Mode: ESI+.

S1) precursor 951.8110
m=695.503 h=0.18; m=671.499 h=0.36 = C40H67N2O6+; m=669.487 h=0.61 = C40H65N2O6+; m=654.548 h=0.25 = C42H72NO4+; m=653.541 h=0.28 = C42H71NO4+•;
m=647.499 h=0.21 = C38H67N2O6+; m=623.499 h=0.82; m=602.518 h=0.18; m=601.517 h=0.65 = C34H69N2O6+; m=351.230 h=0.26 = C19H31N2O4+;
m=133.101 h=0.28 = C10H13+; m=131.086 h=0.18 = C10H11+; m=123.117 h=0.26 = C9H15+; m=121.101 h=0.28 = C9H13+; m=119.086 h=0.19 = C9H11+;
m=109.102 h=0.43 = C8H13+; m=107.086 h=0.31 = C8H11+; m=105.070 h=0.24 = C8H9+; m=96.089 h=0.20; m=95.086 h=0.85 = C7H11+;
m=93.070 h=0.36 = C7H9+; m=91.055 h=0.40 = C7H7+; m=83.086 h=0.25 = C6H11+; m=82.074 h=0.19; m=81.070 h=1.00 = C6H9+;
m=79.055 h=0.29 = C6H7+; m=69.070 h=0.33 = C5H9+; m=67.055 h=0.73 = C5H7+
Result: Composition C60H107N2O6+; not identified further. This ion alone may not settle the call. (p = 0.94). Observed at 833 s.

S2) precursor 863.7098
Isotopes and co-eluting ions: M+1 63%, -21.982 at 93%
m=863.711 h=1.00 = C54H96NaO6+ precursor; m=621.487 h=0.09 = C39H66NaO4+; m=599.508 h=0.07 = C39H67O4+; m=597.494 h=0.02; m=583.469 h=0.15 = C36H64NaO4+;
m=561.485 h=0.09; m=490.413 h=0.02; m=389.268 h=0.02; m=332.120 h=0.02; m=271.159 h=0.02;
m=240.905 h=0.02; m=123.117 h=0.03 = C9H15+; m=109.102 h=0.04 = C8H13+; m=97.102 h=0.03 = C7H13+; m=95.086 h=0.09 = C7H11+;
m=93.070 h=0.02 = C7H9+; m=81.071 h=0.11 = C6H9+; m=71.086 h=0.02 = C5H11+; m=69.070 h=0.03 = C5H9+; m=67.059 h=0.02;
m=67.055 h=0.07 = C5H7+; m=60.997 h=0.04
Result: C54H96NaO6+; most likely C54H96O6 as [M+Na]+. No structure assigned. Class: Glycerolipids. (p = 0.94). Observed at 835 s.

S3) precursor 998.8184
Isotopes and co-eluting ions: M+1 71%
m=653.552 h=1.00 = C43H73O4+; m=651.536 h=0.23 = C43H71O4+; m=649.521 h=0.25 = C43H69O4+; m=339.289 h=0.21 = C21H39O3+; m=203.180 h=0.28 = C15H23+;
m=173.133 h=0.16 = C13H17+; m=171.116 h=0.21 = C13H15+; m=161.133 h=0.17 = C12H17+; m=159.117 h=0.21 = C12H15+; m=147.117 h=0.25 = C11H15+;
m=145.102 h=0.26 = C11H13+; m=135.117 h=0.28 = C10H15+; m=133.101 h=0.35 = C10H13+; m=131.086 h=0.46 = C10H11+; m=121.102 h=0.51 = C9H13+;
m=119.086 h=0.50 = C9H11+; m=117.070 h=0.33 = C9H9+; m=109.102 h=0.33 = C8H13+; m=107.086 h=0.35 = C8H11+; m=105.070 h=0.36 = C8H9+;
m=97.102 h=0.22 = C7H13+; m=95.086 h=0.74 = C7H11+; m=93.070 h=0.46 = C7H9+; m=91.055 h=0.67 = C7H7+; m=83.086 h=0.21 = C6H11+;
m=81.071 h=0.90 = C6H9+; m=79.055 h=0.40 = C6H7+; m=69.070 h=0.38 = C5H9+
Result: Tentative composition C65H108NO6+. Observed at 836 s.

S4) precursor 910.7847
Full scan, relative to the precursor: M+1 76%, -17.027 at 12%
m=625.521 h=0.16 = C41H69O4+; m=615.529 h=0.20; m=613.521 h=1.00 = C40H69O4+; m=611.507 h=0.18 = C40H67O4+; m=599.507 h=0.46 = C39H67O4+;
m=587.503 h=0.23 = C38H67O4+; m=565.503 h=0.22; m=564.495 h=0.18 = C39H64O2+•; m=263.237 h=0.14 = C18H31O+; m=214.935 h=0.45;
m=214.913 h=0.31; m=149.133 h=0.14 = C11H17+; m=137.132 h=0.14 = C10H17+; m=135.117 h=0.24 = C10H15+; m=123.117 h=0.27 = C9H15+;
m=121.101 h=0.38 = C9H13+; m=119.086 h=0.24 = C9H11+; m=109.101 h=0.49 = C8H13+; m=107.086 h=0.29 = C8H11+; m=105.070 h=0.18 = C8H9+;
m=97.102 h=0.21 = C7H13+; m=95.086 h=0.98 = C7H11+; m=93.070 h=0.43 = C7H9+; m=83.086 h=0.42 = C6H11+; m=81.070 h=0.96 = C6H9+;
m=79.055 h=0.22 = C6H7+; m=69.070 h=0.40 = C5H9+; m=67.055 h=0.72 = C5H7+
Result: Lipid: TG 55:6 (C58H100O6, [M+NH4]+). Observed at 836 s.

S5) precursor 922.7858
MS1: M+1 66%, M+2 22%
m=649.518 h=0.32; m=625.519 h=0.40 = C41H69O4+; m=601.521 h=0.81 = C39H69O4+; m=575.505 h=0.49 = C37H67O4+; m=339.289 h=0.17;
m=337.275 h=0.18 = C21H37O3+; m=203.180 h=0.25 = C15H23+; m=145.101 h=0.24 = C11H13+; m=135.117 h=0.20 = C10H15+; m=133.101 h=0.25 = C10H13+;
m=131.086 h=0.28 = C10H11+; m=123.117 h=0.24 = C9H15+; m=121.102 h=0.32 = C9H13+; m=119.086 h=0.28 = C9H11+; m=117.070 h=0.24 = C9H9+;
m=109.101 h=0.53 = C8H13+; m=107.086 h=0.28 = C8H11+; m=105.071 h=0.35 = C8H9+; m=97.102 h=0.29 = C7H13+; m=95.086 h=1.00 = C7H11+;
m=93.070 h=0.44 = C7H9+; m=91.055 h=0.31 = C7H7+; m=83.086 h=0.29 = C6H11+; m=81.070 h=0.99 = C6H9+; m=79.055 h=0.28 = C6H7+;
m=71.086 h=0.24 = C5H11+; m=69.071 h=0.37 = C5H9+; m=67.055 h=0.71 = C5H7+
Result: Lipid: TG 56:7 (C59H100O6, [M+NH4]+). Observed at 837 s.

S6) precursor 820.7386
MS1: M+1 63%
m=575.503 h=0.21; m=549.488 h=1.00 = C35H65O4+; m=547.473 h=0.55 = C35H63O4+; m=521.456 h=0.29 = C33H61O4+; m=237.221 h=0.15 = C16H29O+;
m=219.211 h=0.06 = C16H27+; m=215.044 h=0.11; m=215.024 h=0.16; m=215.004 h=0.10; m=137.132 h=0.10 = C10H17+;
m=135.117 h=0.20 = C10H15+; m=123.117 h=0.06 = C9H15+; m=121.101 h=0.18 = C9H13+; m=111.117 h=0.07 = C8H15+; m=109.101 h=0.19 = C8H13+;
m=107.085 h=0.06 = C8H11+; m=97.102 h=0.16 = C7H13+; m=95.086 h=0.36 = C7H11+; m=93.070 h=0.09 = C7H9+; m=85.102 h=0.08 = C6H13+;
m=83.086 h=0.23 = C6H11+; m=81.071 h=0.26 = C6H9+; m=71.086 h=0.15 = C5H11+; m=69.071 h=0.25 = C5H9+; m=67.055 h=0.19 = C5H7+;
m=60.996 h=0.06; m=60.923 h=0.06; m=57.071 h=0.21 = C4H9+
Result: Lipid: TG 48:2 (C51H94O6, [M+NH4]+). Observed at 839 s.

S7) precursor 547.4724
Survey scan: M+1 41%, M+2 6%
m=547.472 h=1.00 = C35H63O4+ precursor; m=237.221 h=0.31 = C16H29O+; m=219.211 h=0.16 = C16H27+; m=215.034 h=0.05; m=214.998 h=0.07;
m=163.148 h=0.06 = C12H19+; m=149.133 h=0.16 = C11H17+; m=137.133 h=0.18 = C10H17+; m=135.117 h=0.45 = C10H15+; m=123.117 h=0.26 = C9H15+;
m=121.101 h=0.54 = C9H13+; m=111.117 h=0.19 = C8H15+; m=111.081 h=0.07 = C7H11O+; m=109.101 h=0.30 = C8H13+; m=107.086 h=0.20 = C8H11+;
m=97.102 h=0.43 = C7H13+; m=95.086 h=0.70 = C7H11+; m=93.070 h=0.25 = C7H9+; m=85.102 h=0.08 = C6H13+; m=85.065 h=0.05 = C5H9O+;
m=83.086 h=0.58 = C6H11+; m=81.070 h=0.74 = C6H9+; m=79.055 h=0.14 = C6H7+; m=71.086 h=0.15 = C5H11+; m=69.070 h=0.63 = C5H9+;
m=67.055 h=0.49 = C5H7+; m=57.071 h=0.21 = C4H9+; m=55.055 h=0.30 = C4H7+
Result: Composition C35H63O4+; not identified further. (p = 0.99). Observed at 839 s.

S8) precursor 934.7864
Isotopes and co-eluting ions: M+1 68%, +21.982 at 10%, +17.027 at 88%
m=647.504 h=0.12 = C43H67O4+; m=637.519 h=0.13 = C42H69O4+; m=589.518 h=1.00; m=311.237 h=0.10 = C22H31O+; m=171.117 h=0.09 = C13H15+;
m=159.117 h=0.09 = C12H15+; m=137.133 h=0.09 = C10H17+; m=135.117 h=0.22 = C10H15+; m=133.101 h=0.16 = C10H13+; m=131.086 h=0.12 = C10H11+;
m=129.070 h=0.09 = C10H9+; m=123.117 h=0.14 = C9H15+; m=121.102 h=0.21 = C9H13+; m=119.086 h=0.10 = C9H11+; m=109.101 h=0.26 = C8H13+;
m=107.086 h=0.17 = C8H11+; m=105.070 h=0.14 = C8H9+; m=97.102 h=0.18 = C7H13+; m=95.086 h=0.48 = C7H11+; m=93.070 h=0.25 = C7H9+;
m=91.055 h=0.19 = C7H7+; m=85.102 h=0.11 = C6H13+; m=83.086 h=0.30 = C6H11+; m=81.070 h=0.56 = C6H9+; m=79.055 h=0.17 = C6H7+;
m=71.086 h=0.16 = C5H11+; m=69.071 h=0.24 = C5H9+; m=67.055 h=0.32 = C5H7+
Result: Lipid: TG 57:8 (C60H100O6, [M+NH4]+). Observed at 839 s.

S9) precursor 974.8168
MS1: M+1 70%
m=677.547 h=0.38; m=675.531 h=0.41; m=601.521 h=0.76 = C39H69O4+; m=337.272 h=0.20; m=215.020 h=0.28;
m=215.000 h=0.20; m=163.147 h=0.19; m=161.132 h=0.19 = C12H17+; m=159.117 h=0.20 = C12H15+; m=145.101 h=0.25 = C11H13+;
m=135.117 h=0.37 = C10H15+; m=133.101 h=0.26 = C10H13+; m=131.086 h=0.26 = C10H11+; m=123.117 h=0.21 = C9H15+; m=121.101 h=0.54 = C9H13+;
m=119.086 h=0.36 = C9H11+; m=117.070 h=0.24 = C9H9+; m=109.101 h=0.41 = C8H13+; m=107.086 h=0.35 = C8H11+; m=105.070 h=0.33 = C8H9+;
m=97.102 h=0.26 = C7H13+; m=95.086 h=1.00 = C7H11+; m=93.070 h=0.50 = C7H9+; m=91.055 h=0.44 = C7H7+; m=83.086 h=0.33 = C6H11+;
m=81.071 h=0.94 = C6H9+; m=79.055 h=0.40 = C6H7+; m=69.071 h=0.42 = C5H9+
Result: Tentative composition C63H108NO6+. Observed at 840 s.

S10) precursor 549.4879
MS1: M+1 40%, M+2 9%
m=549.488 h=1.00 = C35H65O4+ precursor; m=239.237 h=0.12 = C16H31O+; m=237.222 h=0.12 = C16H29O+; m=219.211 h=0.08 = C16H27+; m=215.013 h=0.08;
m=211.206 h=0.05 = C14H27O+; m=149.133 h=0.08 = C11H17+; m=137.132 h=0.11 = C10H17+; m=135.117 h=0.23 = C10H15+; m=125.132 h=0.04 = C9H17+;
m=123.117 h=0.20 = C9H15+; m=121.101 h=0.24 = C9H13+; m=111.117 h=0.13 = C8H15+; m=109.102 h=0.35 = C8H13+; m=107.086 h=0.09 = C8H11+;
m=97.102 h=0.35 = C7H13+; m=95.086 h=0.68 = C7H11+; m=93.071 h=0.12 = C7H9+; m=85.102 h=0.31 = C6H13+; m=85.065 h=0.04 = C5H9O+;
m=83.086 h=0.43 = C6H11+; m=81.070 h=0.61 = C6H9+; m=79.055 h=0.07 = C6H7+; m=71.086 h=0.43 = C5H11+; m=69.071 h=0.42 = C5H9+;
m=67.055 h=0.33 = C5H7+; m=57.071 h=0.56 = C4H9+; m=55.055 h=0.17 = C4H7+
Result: Composition C35H65O4+; not identified further. (p = 1.00). Observed at 840 s.

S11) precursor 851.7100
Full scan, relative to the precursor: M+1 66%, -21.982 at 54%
m=851.711 h=1.00 = C53H96NaO6+ precursor; m=623.501 h=0.02 = C39H68NaO4+; m=597.485 h=0.11 = C37H66NaO4+; m=595.473 h=0.11 = C37H64NaO4+; m=575.508 h=0.06;
m=573.487 h=0.06; m=571.471 h=0.07 = C35H64NaO4+; m=569.451 h=0.04; m=549.491 h=0.05 = C35H65O4+; m=547.478 h=0.02;
m=512.394 h=0.02; m=372.038 h=0.02; m=303.232 h=0.02; m=302.162 h=0.04; m=270.321 h=0.02;
m=123.117 h=0.02 = C9H15+; m=121.102 h=0.02 = C9H13+; m=109.101 h=0.03 = C8H13+; m=97.102 h=0.02 = C7H13+; m=95.086 h=0.06 = C7H11+;
m=85.102 h=0.02 = C6H13+; m=83.086 h=0.03 = C6H11+; m=81.070 h=0.07 = C6H9+; m=71.086 h=0.03 = C5H11+; m=69.070 h=0.03 = C5H9+;
m=67.055 h=0.05 = C5H7+; m=60.996 h=0.04
Result: C53H96NaO6+; most likely C53H96O6 as [M+Na]+. No structure assigned. (p = 0.92). Observed at 841 s.

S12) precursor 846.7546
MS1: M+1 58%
m=825.760 h=0.11; m=795.032 h=0.11; m=601.517 h=0.18; m=575.503 h=0.96 = C37H67O4+; m=573.490 h=0.88 = C37H65O4+;
m=549.488 h=1.00 = C35H65O4+; m=547.471 h=0.13; m=302.158 h=0.19; m=245.224 h=0.11; m=239.236 h=0.11;
m=237.222 h=0.11 = C16H29O+; m=137.132 h=0.19 = C10H17+; m=135.117 h=0.21 = C10H15+; m=123.117 h=0.32 = C9H15+; m=121.101 h=0.18 = C9H13+;
m=111.117 h=0.16 = C8H15+; m=109.101 h=0.43 = C8H13+; m=107.086 h=0.12 = C8H11+; m=97.101 h=0.30 = C7H13+; m=95.086 h=0.70 = C7H11+;
m=85.102 h=0.19 = C6H13+; m=83.086 h=0.29 = C6H11+; m=81.070 h=0.67 = C6H9+; m=79.055 h=0.14 = C6H7+; m=71.086 h=0.24 = C5H11+;
m=69.070 h=0.29 = C5H9+; m=67.055 h=0.47 = C5H7+; m=60.999 h=0.18
Result: Level 3: TG 50:3 | C53H96O6 | [M+NH4]+. Only the total of carbons and double bonds is known. Observed at 843 s.

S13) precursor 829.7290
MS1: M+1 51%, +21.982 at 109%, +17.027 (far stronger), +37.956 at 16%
m=829.732 h=0.43 = C53H97O6+ precursor; m=575.503 h=0.21 = C37H67O4+; m=573.490 h=0.62 = C37H65O4+; m=549.486 h=0.26; m=517.461 h=0.33 = C34H61O3+;
m=499.448 h=0.30; m=313.273 h=0.28; m=311.258 h=0.13 = C19H35O3+; m=302.209 h=0.28; m=151.149 h=0.13 = C11H19+;
m=149.133 h=0.16 = C11H17+; m=147.116 h=0.14 = C11H15+; m=135.117 h=0.25 = C10H15+; m=123.117 h=0.34 = C9H15+; m=121.101 h=0.23 = C9H13+;
m=111.117 h=0.15 = C8H15+; m=109.101 h=0.62 = C8H13+; m=107.086 h=0.15 = C8H11+; m=97.101 h=0.33 = C7H13+; m=95.086 h=1.00 = C7H11+;
m=93.070 h=0.21 = C7H9+; m=85.102 h=0.25 = C6H13+; m=83.086 h=0.44 = C6H11+; m=81.070 h=0.74 = C6H9+; m=79.055 h=0.13 = C6H7+;
m=71.086 h=0.44 = C5H11+; m=69.070 h=0.36 = C5H9+; m=67.055 h=0.52 = C5H7+
Result: Tentative composition C53H97O6+. Observed at 843 s.

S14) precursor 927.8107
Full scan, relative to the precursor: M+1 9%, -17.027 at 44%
m=671.500 h=0.77; m=649.522 h=0.25; m=645.487 h=0.47 = C38H65N2O6+; m=630.550 h=0.31 = C40H72NO4+; m=629.540 h=0.35 = C40H71NO4+•;
m=628.534 h=0.31 = C40H70NO4+; m=627.525 h=0.24 = C40H69NO4+•; m=604.527 h=0.23; m=603.528 h=0.29; m=602.521 h=0.20;
m=599.500 h=0.59 = C34H67N2O6+; m=577.520 h=0.48 = C37H69O4+; m=351.229 h=0.24 = C19H31N2O4+; m=135.117 h=0.22 = C10H15+; m=123.117 h=0.22 = C9H15+;
m=121.101 h=0.44 = C9H13+; m=109.101 h=0.43 = C8H13+; m=107.086 h=0.19 = C8H11+; m=97.102 h=0.30 = C7H13+; m=96.089 h=0.25;
m=95.086 h=1.00 = C7H11+; m=93.070 h=0.44 = C7H9+; m=91.055 h=0.26 = C7H7+; m=83.086 h=0.46 = C6H11+; m=81.070 h=0.83 = C6H9+;
m=79.055 h=0.31 = C6H7+; m=69.070 h=0.40 = C5H9+; m=67.055 h=0.57 = C5H7+
Result: Composition C58H107N2O6+; not identified further. This ion alone may not settle the call. (p = 0.94). Observed at 848 s.

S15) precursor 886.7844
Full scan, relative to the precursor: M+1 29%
m=791.230 h=0.05; m=601.518 h=0.41; m=599.504 h=0.31 = C39H67O4+; m=589.519 h=1.00 = C38H69O4+; m=587.503 h=0.41 = C38H67O4+;
m=339.292 h=0.05 = C21H39O3+; m=265.254 h=0.06 = C18H33O+; m=263.236 h=0.09; m=161.131 h=0.06; m=149.133 h=0.10 = C11H17+;
m=137.132 h=0.07 = C10H17+; m=135.117 h=0.11 = C10H15+; m=133.102 h=0.07 = C10H13+; m=123.117 h=0.17 = C9H15+; m=121.101 h=0.17 = C9H13+;
m=119.086 h=0.08 = C9H11+; m=111.117 h=0.09 = C8H15+; m=109.102 h=0.35 = C8H13+; m=107.086 h=0.09 = C8H11+; m=97.102 h=0.18 = C7H13+;
m=95.086 h=0.49 = C7H11+; m=93.070 h=0.10 = C7H9+; m=83.086 h=0.19 = C6H11+; m=81.070 h=0.49 = C6H9+; m=79.055 h=0.09 = C6H7+;
m=71.086 h=0.08 = C5H11+; m=69.070 h=0.24 = C5H9+; m=67.055 h=0.38 = C5H7+
Result: Lipid: TG 53:4 (C56H100O6, [M+NH4]+). Observed at 850 s.

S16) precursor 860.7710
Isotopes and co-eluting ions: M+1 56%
m=601.515 h=0.30; m=589.520 h=0.75 = C38H69O4+; m=575.505 h=0.68 = C37H67O4+; m=573.491 h=0.17 = C37H65O4+; m=563.503 h=0.67 = C36H67O4+;
m=561.487 h=1.00 = C36H65O4+; m=265.253 h=0.18 = C18H33O+; m=263.239 h=0.10; m=149.132 h=0.18; m=137.132 h=0.14 = C10H17+;
m=135.117 h=0.22 = C10H15+; m=123.117 h=0.26 = C9H15+; m=121.101 h=0.39 = C9H13+; m=111.116 h=0.11 = C8H15+; m=109.102 h=0.49 = C8H13+;
m=107.086 h=0.20 = C8H11+; m=97.101 h=0.29 = C7H13+; m=95.086 h=0.80 = C7H11+; m=93.070 h=0.20 = C7H9+; m=85.102 h=0.11 = C6H13+;
m=83.086 h=0.49 = C6H11+; m=81.071 h=0.71 = C6H9+; m=79.055 h=0.09 = C6H7+; m=71.086 h=0.21 = C5H11+; m=69.070 h=0.52 = C5H9+;
m=67.055 h=0.52 = C5H7+; m=61.001 h=0.13; m=60.997 h=0.12
Result: Lipid: TG 51:3 (C54H98O6, [M+NH4]+). Observed at 850 s.

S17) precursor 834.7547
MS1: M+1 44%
m=575.505 h=0.82 = C37H67O4+; m=563.504 h=1.00 = C36H67O4+; m=561.485 h=0.72; m=549.491 h=0.43 = C35H65O4+; m=537.485 h=0.26;
m=535.473 h=0.55 = C34H63O4+; m=523.547 h=0.12 = C35H71O2+; m=237.222 h=0.18 = C16H29O+; m=184.074 h=0.24; m=149.133 h=0.15 = C11H17+;
m=137.132 h=0.13 = C10H17+; m=135.117 h=0.26 = C10H15+; m=123.117 h=0.18 = C9H15+; m=121.102 h=0.20 = C9H13+; m=111.117 h=0.16 = C8H15+;
m=109.102 h=0.37 = C8H13+; m=97.102 h=0.27 = C7H13+; m=95.086 h=0.67 = C7H11+; m=93.070 h=0.16 = C7H9+; m=85.102 h=0.28 = C6H13+;
m=83.086 h=0.47 = C6H11+; m=81.070 h=0.53 = C6H9+; m=79.055 h=0.12 = C6H7+; m=71.086 h=0.32 = C5H11+; m=69.070 h=0.39 = C5H9+;
m=67.055 h=0.42 = C5H7+; m=61.000 h=0.12; m=60.997 h=0.11
Result: triacylglycerol; TG 49:2; C52H96O6; [M+NH4]+. Observed at 851 s.

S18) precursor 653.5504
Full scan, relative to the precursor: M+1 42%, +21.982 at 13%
m=653.548 h=1.00 = C43H73O4+ precursor; m=339.289 h=0.12; m=315.267 h=0.13; m=161.133 h=0.14 = C12H17+; m=147.117 h=0.17 = C11H15+;
m=145.101 h=0.14 = C11H13+; m=135.117 h=0.30 = C10H15+; m=133.101 h=0.24 = C10H13+; m=131.086 h=0.24 = C10H11+; m=123.117 h=0.15 = C9H15+;
m=121.101 h=0.38 = C9H13+; m=119.086 h=0.31; m=117.070 h=0.13; m=109.102 h=0.38 = C8H13+; m=107.086 h=0.33 = C8H11+;
m=105.070 h=0.35; m=97.102 h=0.26 = C7H13+; m=95.086 h=0.75 = C7H11+; m=93.070 h=0.45 = C7H9+; m=91.055 h=0.37;
m=83.086 h=0.41 = C6H11+; m=81.070 h=0.81 = C6H9+; m=79.055 h=0.32 = C6H7+; m=71.086 h=0.13 = C5H11+; m=69.071 h=0.49 = C5H9+;
m=67.055 h=0.69 = C5H7+; m=57.071 h=0.24 = C4H9+; m=55.055 h=0.26 = C4H7+
Result: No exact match. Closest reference: DG 34:1 ([M+H-H2O]+ 577.5190), shifted by +76.0313 (+C6H4). Ion formula C43H73O4+. Treat the relationship as a lead only. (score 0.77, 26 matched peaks). Observed at 851 s.

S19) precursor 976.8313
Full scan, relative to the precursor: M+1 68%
m=679.569 h=0.54 = C45H75O4+; m=677.544 h=0.40; m=601.521 h=0.68 = C39H69O4+; m=341.284 h=0.21 = C24H37O+; m=263.238 h=0.17 = C18H31O+;
m=175.149 h=0.13 = C13H19+; m=159.117 h=0.14 = C12H15+; m=149.132 h=0.21 = C11H17+; m=147.117 h=0.15 = C11H15+; m=145.101 h=0.13 = C11H13+;
m=137.133 h=0.17 = C10H17+; m=135.117 h=0.30 = C10H15+; m=133.101 h=0.19 = C10H13+; m=131.085 h=0.18 = C10H11+; m=123.117 h=0.23 = C9H15+;
m=121.102 h=0.38 = C9H13+; m=119.086 h=0.26 = C9H11+; m=109.101 h=0.37 = C8H13+; m=107.086 h=0.30 = C8H11+; m=105.070 h=0.27 = C8H9+;
m=97.102 h=0.20 = C7H13+; m=95.086 h=0.69 = C7H11+; m=93.070 h=0.43 = C7H9+; m=91.055 h=0.22 = C7H7+; m=83.086 h=0.30 = C6H11+;
m=81.070 h=1.00 = C6H9+; m=79.055 h=0.31 = C6H7+; m=69.070 h=0.22 = C5H9+
Result: triacylglycerol; TG 60:8; C63H106O6; [M+NH4]+. Observed at 852 s.

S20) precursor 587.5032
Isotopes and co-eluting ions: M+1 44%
m=587.504 h=0.94 = C38H67O4+ precursor; m=263.237 h=0.10; m=251.238 h=0.15 = C17H31O+; m=233.226 h=0.08; m=214.858 h=0.13;
m=149.132 h=0.17 = C11H17+; m=147.117 h=0.08 = C11H15+; m=137.133 h=0.15 = C10H17+; m=135.117 h=0.34 = C10H15+; m=133.101 h=0.10 = C10H13+;
m=123.117 h=0.24 = C9H15+; m=121.101 h=0.35 = C9H13+; m=119.086 h=0.08 = C9H11+; m=111.117 h=0.12 = C8H15+; m=109.101 h=0.45 = C8H13+;
m=107.086 h=0.24 = C8H11+; m=97.101 h=0.33 = C7H13+; m=95.086 h=0.94 = C7H11+; m=93.070 h=0.24 = C7H9+; m=91.055 h=0.09 = C7H7+;
m=83.086 h=0.44 = C6H11+; m=81.070 h=1.00 = C6H9+; m=79.055 h=0.18 = C6H7+; m=71.086 h=0.08 = C5H11+; m=69.071 h=0.47 = C5H9+;
m=67.055 h=0.67 = C5H7+; m=57.071 h=0.12 = C4H9+; m=55.055 h=0.25 = C4H7+
Result: Composition C38H67O4+; not identified further. Class: Glycerolipids. (p = 0.97). Observed at 854 s.

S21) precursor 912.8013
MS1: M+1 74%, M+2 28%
m=615.535 h=1.00 = C40H71O4+; m=613.520 h=0.24 = C40H69O4+; m=601.514 h=0.20; m=599.505 h=0.41 = C39H67O4+; m=337.275 h=0.08 = C21H37O3+;
m=302.157 h=0.12; m=263.237 h=0.16 = C18H31O+; m=214.970 h=0.14; m=214.950 h=0.20; m=175.148 h=0.08 = C13H19+;
m=163.149 h=0.10 = C12H19+; m=149.133 h=0.09 = C11H17+; m=137.133 h=0.09 = C10H17+; m=135.117 h=0.21 = C10H15+; m=123.117 h=0.25 = C9H15+;
m=121.101 h=0.22 = C9H13+; m=119.086 h=0.10 = C9H11+; m=109.102 h=0.30 = C8H13+; m=107.086 h=0.13 = C8H11+; m=97.101 h=0.13 = C7H13+;
m=95.086 h=0.56 = C7H11+; m=93.070 h=0.20 = C7H9+; m=83.086 h=0.22 = C6H11+; m=81.070 h=0.65 = C6H9+; m=79.055 h=0.16 = C6H7+;
m=71.086 h=0.09 = C5H11+; m=69.070 h=0.26 = C5H9+; m=67.055 h=0.40 = C5H7+
Result: triacylglycerol; TG 55:5; C58H102O6; [M+NH4]+. Observed at 855 s.

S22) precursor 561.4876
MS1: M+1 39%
m=561.488 h=1.00 = C36H65O4+ precursor; m=263.238 h=0.12 = C18H31O+; m=225.222 h=0.14 = C15H29O+; m=214.942 h=0.15; m=161.132 h=0.07 = C12H17+;
m=151.148 h=0.06 = C11H19+; m=149.133 h=0.07 = C11H17+; m=137.132 h=0.11 = C10H17+; m=135.117 h=0.12 = C10H15+; m=133.101 h=0.08 = C10H13+;
m=123.117 h=0.26 = C9H15+; m=121.102 h=0.15 = C9H13+; m=111.117 h=0.06 = C8H15+; m=109.101 h=0.48 = C8H13+; m=107.086 h=0.10 = C8H11+;
m=97.101 h=0.18 = C7H13+; m=95.086 h=0.79 = C7H11+; m=93.070 h=0.14 = C7H9+; m=85.102 h=0.29 = C6H13+; m=83.086 h=0.34 = C6H11+;
m=81.070 h=0.72 = C6H9+; m=79.055 h=0.10 = C6H7+; m=71.086 h=0.46 = C5H11+; m=69.070 h=0.30 = C5H9+; m=67.055 h=0.56 = C5H7+;
m=60.934 h=0.06; m=57.071 h=0.55 = C4H9+; m=55.055 h=0.10 = C4H7+
Result: Composition C36H65O4+; not identified further. (p = 1.00). Observed at 855 s.
Structure candidates for C36H66O5 [M+H-H2O]+, most likely first: 0.04 CCCCCCC(O)CC=CCCCCCCCC(=O)OC(=O)CCCCCCCC=CCC(O)CCCCCC | 0.04 CCCCCC=CCC(CCCCCCCCC(=O)O)OC(CC=CCCCCC)CCCCCCCCC(=O)O | 0.04 CCCCCCC(CC=CCCCCCCCC(=O)O)OC(CC=CCCCCCCCC(=O)O)CCCCCC | 0.03 CCCCCCC(O)CC=CCCCCCCCC(=O)OC(CC=CCCCCCCCC(=O)O)CCCCCC | 0.85 other

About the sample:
Source: Mus musculus
Instrument: Thermo Q Exactive HF-X Orbitrap
Sample metadata: strain: C57BL/6J; extract: water/methanol/MTBE liquid-liquid partition; method: reversed phase C18 lipidomics, positive/negative switching; genotype: wild type; material: liver; experimental factor(s): p53 +/+
Study: p53 K316P mutation results in increased liver triglyceride levels and increased rates of de novo lipogenesis.
